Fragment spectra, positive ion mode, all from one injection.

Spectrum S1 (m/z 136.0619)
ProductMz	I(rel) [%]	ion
136.061	100	C5H6N5+ (precursor)
119.035	20	C5H3N4+
92.024	5	C4H2N3+
94.040	4	C4H4N3+
109.050	1	C4H5N4+
88.927	1
Identity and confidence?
Composition C5H6N5+; not identified further. tR 269 s.

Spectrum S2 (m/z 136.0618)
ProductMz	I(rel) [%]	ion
136.062	100	C5H6N5+ (precursor)
119.035	20	C5H3N4+
94.040	4	C4H4N3+
92.024	4	C4H2N3+
109.051	2	C4H5N4+
82.040	1	C3H4N3+
Identity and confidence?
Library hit: Adenine; C5H5N5; [M+H]+; Nc1ncnc2[nH]cnc12. tR 196 s.

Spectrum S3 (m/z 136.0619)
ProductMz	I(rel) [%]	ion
136.061	100	C5H6N5+ (precursor)
119.035	20	C5H3N4+
92.024	6	C4H2N3+
94.040	3	C4H4N3+
109.051	1	C4H5N4+
Identity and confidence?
Composition C5H6N5+; not identified further. tR 253 s.

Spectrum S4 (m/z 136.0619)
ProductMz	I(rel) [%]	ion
136.061	100	C5H6N5+ (precursor)
119.035	19	C5H3N4+
92.024	4	C4H2N3+
94.040	4	C4H4N3+
109.050	1	C4H5N4+
132.989	1
What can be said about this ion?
Composition C5H6N5+; not identified further. tR 274 s.

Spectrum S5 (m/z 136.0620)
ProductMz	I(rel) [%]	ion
136.062	100	C5H6N5+ (precursor)
119.035	22	C5H3N4+
92.024	4	C4H2N3+
94.040	4	C4H4N3+
109.051	1	C4H5N4+
67.029	1	C3H3N2+
112.050	1
82.040	1	C3H4N3+
What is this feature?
Level 2: Adenine | C5H5N5 | [M+H]+ | n1cnc2[nH]cnc2c1N. tR 243 s.

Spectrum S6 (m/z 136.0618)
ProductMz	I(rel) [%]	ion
136.062	100	C5H6N5+ (precursor)
119.035	19	C5H3N4+
92.024	5	C4H2N3+
94.040	4	C4H4N3+
109.051	1	C4H5N4+
82.040	1	C3H4N3+
Which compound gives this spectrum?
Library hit: Adenine; C5H5N5; [M+H]+; Nc1ncnc2[nH]cnc12. tR 201 s.

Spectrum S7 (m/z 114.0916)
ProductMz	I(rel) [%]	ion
114.091	100	C6H12NO+ (precursor)
96.081	12	C6H10N+
79.054	12	C6H7+
69.070	7	C5H9+
97.065	3	C6H9O+
72.081	2	C4H10N+
71.029	2
88.022	2
50.076	2
Best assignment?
Composition C6H12NO+; not identified further. tR 236 s.

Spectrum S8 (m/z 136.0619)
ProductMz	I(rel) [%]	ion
136.062	100	C5H6N5+ (precursor)
119.035	21	C5H3N4+
92.024	5	C4H2N3+
94.040	4	C4H4N3+
109.051	1	C4H5N4+
Identity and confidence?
Composition C5H6N5+; not identified further. tR 248 s.

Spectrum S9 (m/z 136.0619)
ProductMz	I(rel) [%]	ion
136.062	100	C5H6N5+ (precursor)
119.035	20	C5H3N4+
92.024	4	C4H2N3+
94.040	4	C4H4N3+
109.051	1	C4H5N4+
67.029	1	C3H3N2+
82.040	1	C3H4N3+
What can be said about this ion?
[M+H]+ of Adenine (C5H5N5); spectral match. Nc1ncnc2[nH]cnc12. tR 182 s.

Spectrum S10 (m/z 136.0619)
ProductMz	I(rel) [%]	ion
136.061	100	C5H6N5+ (precursor)
119.035	19	C5H3N4+
92.024	5	C4H2N3+
94.040	5	C4H4N3+
109.051	1	C4H5N4+
82.040	1	C3H4N3+
What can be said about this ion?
Level 2: Adenine | C5H5N5 | [M+H]+ | Nc1ncnc2[nH]cnc12. tR 225 s.

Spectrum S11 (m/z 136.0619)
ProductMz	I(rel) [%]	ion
136.062	100	C5H6N5+ (precursor)
119.035	19	C5H3N4+
92.024	4	C4H2N3+
94.040	4	C4H4N3+
109.051	2	C4H5N4+
82.040	1	C3H4N3+
Which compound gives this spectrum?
Neutral formula C5H5N5 ([M+H]+); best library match Adenine, SMILES c12nc[nH]c1ncnc2N. tR 236 s.

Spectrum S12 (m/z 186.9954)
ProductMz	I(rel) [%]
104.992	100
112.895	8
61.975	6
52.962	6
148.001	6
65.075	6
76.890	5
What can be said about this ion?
No confident match or formula. tR 268 s.

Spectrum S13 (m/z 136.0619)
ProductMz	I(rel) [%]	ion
136.061	100	C5H6N5+ (precursor)
119.035	20	C5H3N4+
92.024	6	C4H2N3+
94.040	4	C4H4N3+
109.051	1	C4H5N4+
82.040	1	C3H4N3+
76.879	1
84.089	1
Identity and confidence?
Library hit: Adenine; C5H5N5; [M+H]+; Nc1ncnc2[nH]cnc12. tR 258 s.

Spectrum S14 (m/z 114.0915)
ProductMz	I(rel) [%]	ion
114.091	100	C6H12NO+ (precursor)
79.054	11	C6H7+
96.081	11	C6H10N+
97.065	2	C6H9O+
91.057	2
95.049	2
Which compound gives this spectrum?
Composition C6H12NO+; not identified further. tR 267 s.

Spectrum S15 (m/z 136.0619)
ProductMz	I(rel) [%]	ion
136.062	100	C5H6N5+ (precursor)
119.035	19	C5H3N4+
92.024	5	C4H2N3+
94.040	4	C4H4N3+
109.051	1	C4H5N4+
67.029	1	C3H3N2+
What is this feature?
Level 2: Adenine | C5H5N5 | [M+H]+ | Nc1ncnc2[nH]cnc12. tR 220 s.

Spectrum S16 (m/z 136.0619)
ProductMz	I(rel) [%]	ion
136.062	100	C5H6N5+ (precursor)
119.035	19	C5H3N4+
92.024	5	C4H2N3+
94.040	4	C4H4N3+
109.051	1	C4H5N4+
82.040	1	C3H4N3+
67.029	1	C3H3N2+
What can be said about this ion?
Adenine, C5H5N5, [M+H]+, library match (level 2). SMILES Nc1ncnc2[nH]cnc12. tR 230 s.

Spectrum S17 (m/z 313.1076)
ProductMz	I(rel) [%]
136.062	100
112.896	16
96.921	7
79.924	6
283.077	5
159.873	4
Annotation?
Not annotated. tR 176 s.

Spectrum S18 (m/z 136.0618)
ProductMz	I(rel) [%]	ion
136.061	100	C5H6N5+ (precursor)
119.035	19	C5H3N4+
92.024	4	C4H2N3+
94.040	3	C4H4N3+
109.050	1	C4H5N4+
112.050	1
Identity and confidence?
Composition C5H6N5+; not identified further. tR 210 s.

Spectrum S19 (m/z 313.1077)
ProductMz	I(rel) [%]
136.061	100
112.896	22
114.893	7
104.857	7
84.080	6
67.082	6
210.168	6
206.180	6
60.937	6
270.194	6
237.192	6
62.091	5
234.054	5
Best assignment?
Not annotated. tR 181 s.

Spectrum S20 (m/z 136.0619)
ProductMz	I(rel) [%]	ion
136.061	100	C5H6N5+ (precursor)
119.035	21	C5H3N4+
92.024	5	C4H2N3+
94.040	4	C4H4N3+
109.051	1	C4H5N4+
112.050	1
67.029	1	C3H3N2+
What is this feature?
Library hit: Adenine; C5H5N5; [M+H]+; Nc1ncnc2[nH]cnc12. tR 190 s.

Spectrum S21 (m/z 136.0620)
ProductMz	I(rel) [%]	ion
136.062	100	C5H6N5+ (precursor)
119.035	22	C5H3N4+
92.024	5	C4H2N3+
94.040	4	C4H4N3+
109.051	2	C4H5N4+
Annotation?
Composition C5H6N5+; not identified further. tR 215 s.

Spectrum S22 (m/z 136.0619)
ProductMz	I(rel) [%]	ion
136.062	100	C5H6N5+ (precursor)
119.035	21	C5H3N4+
92.024	5	C4H2N3+
94.040	4	C4H4N3+
109.051	1	C4H5N4+
53.955	1
112.050	1
Best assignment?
Composition C5H6N5+; not identified further. Likely class: Imidazopyrimidines. tR 264 s.

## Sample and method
Acquired on: Thermo Fusion
Material: metabolite standards
Run type: standard
Method: positive ion mode
Dataset: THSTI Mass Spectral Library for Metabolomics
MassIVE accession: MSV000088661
